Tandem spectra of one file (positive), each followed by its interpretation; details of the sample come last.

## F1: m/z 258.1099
80.9480=5
81.0448=4
86.0966=5 [C5H12N+]
104.1070=100 [C5H14NO+]
105.1103=6
124.9998=7 [C2H6O4P+]
126.0662=20
127.0502=41
144.1019=16 [C7H14NO2+]
184.0735=5 [C5H15NO4P+ (loss of C3H6O2)]
258.1095=27 [C8H21NO6P+ precursor]
What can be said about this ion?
Ion formula C8H21NO6P+; adduct and structure open. Likely class: Glycerophospholipids. Confidence 1.00. It comes off at 0.3 min.

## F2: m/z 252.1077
59.0494=7 [C3H7O+]
85.0285=39 [C4H5O2+]
86.0602=36 [C4H8NO+]
90.0549=100 [C3H8NO2+]
97.0281=8 [C5H5O2+]
102.0550=10 [C4H8NO2+]
132.0655=58 [C5H10NO3+]
164.9204=32
169.0351=8 [C4H9O7+ (loss of C5H9N)]
170.0812=7 [C8H12NO3+ (loss of CH6O4)]
188.0908=8 [C8H14NO4+ (loss of CH2O2 + H2O)]
211.0696=12
216.0868=65 [C9H14NO5+ (loss of 2 H2O)]
234.0980=12 [C9H16NO6+ (loss of H2O)]
What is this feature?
C9H18NO7+; most likely C9H17NO7 as [M+H]+. No structure assigned. Confidence 0.94. It comes off at 0.3 min.
Ranked candidates for C9H17NO7 [M+H]+: CC(NC(C=O)C(O)C(O)C(O)CO)C(=O)O 10%; N-(1-deoxy-fructopyranos-1-yl)-alanine betaine, CC(NCC1(O)OCC(O)C(O)C1O)C(=O)O 6%; N-(1-Deoxy-1-fructosyl)alanine, CC(NCC1(O)OC(CO)C(O)C1O)C(=O)O 5%; not listed 79%

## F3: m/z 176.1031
59.0496=7
60.0561=17
70.0654=77 [C4H8N+]
112.0757=39
113.0710=42 [C5H9N2O+ (loss of CH5NO2)]
114.0548=12 [C5H8NO2+ (loss of CH6N2O)]
115.0866=17 [C5H11N2O+ (loss of CH3NO2)]
116.0706=31 [C5H10NO2+ (loss of CH4N2O)]
118.0863=4
130.0974=7 [C5H12N3O+ (loss of CH2O2)]
136.0754=5
158.0926=6
159.0765=100 [C6H11N2O3+ (loss of NH3)]
160.0797=6
Identity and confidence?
Formula C6H13N3O3, ion [M+H]+. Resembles Citrulline (NC(=O)NCCCC(N)C(=O)O) but not peak for peak; possibly an isomer. Belongs to Organic acids and derivatives / Carboxylic acids and derivatives. It comes off at 0.3 min.

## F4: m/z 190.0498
56.9652=4
105.0335=100 [C7H5O+ (loss of C3H3NO2)]
116.9661=8
134.0633=5
139.9821=13
150.0063=23
162.0549=29 [C9H8NO2+ (loss of CO)]
167.9770=28
168.0180=8
173.0232=39
190.0500=33 [C10H8NO3+ precursor]
Annotation?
Ion formula C10H8NO3+; adduct and structure open. Possibly formed in the source. Confidence 0.99. It comes off at 1.3 min.

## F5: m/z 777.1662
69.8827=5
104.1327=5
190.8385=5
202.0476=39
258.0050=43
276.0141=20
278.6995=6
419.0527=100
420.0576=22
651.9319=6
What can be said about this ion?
Not annotated. It comes off at 1.4 min.

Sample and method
Sample origin: Rattus norvegicus
Acquired on: Q Exactive
Preparation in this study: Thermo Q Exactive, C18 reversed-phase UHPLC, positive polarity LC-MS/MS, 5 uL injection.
Method: C18 RP-UHPLC, Q Exactive, positive mode
Material: plasma
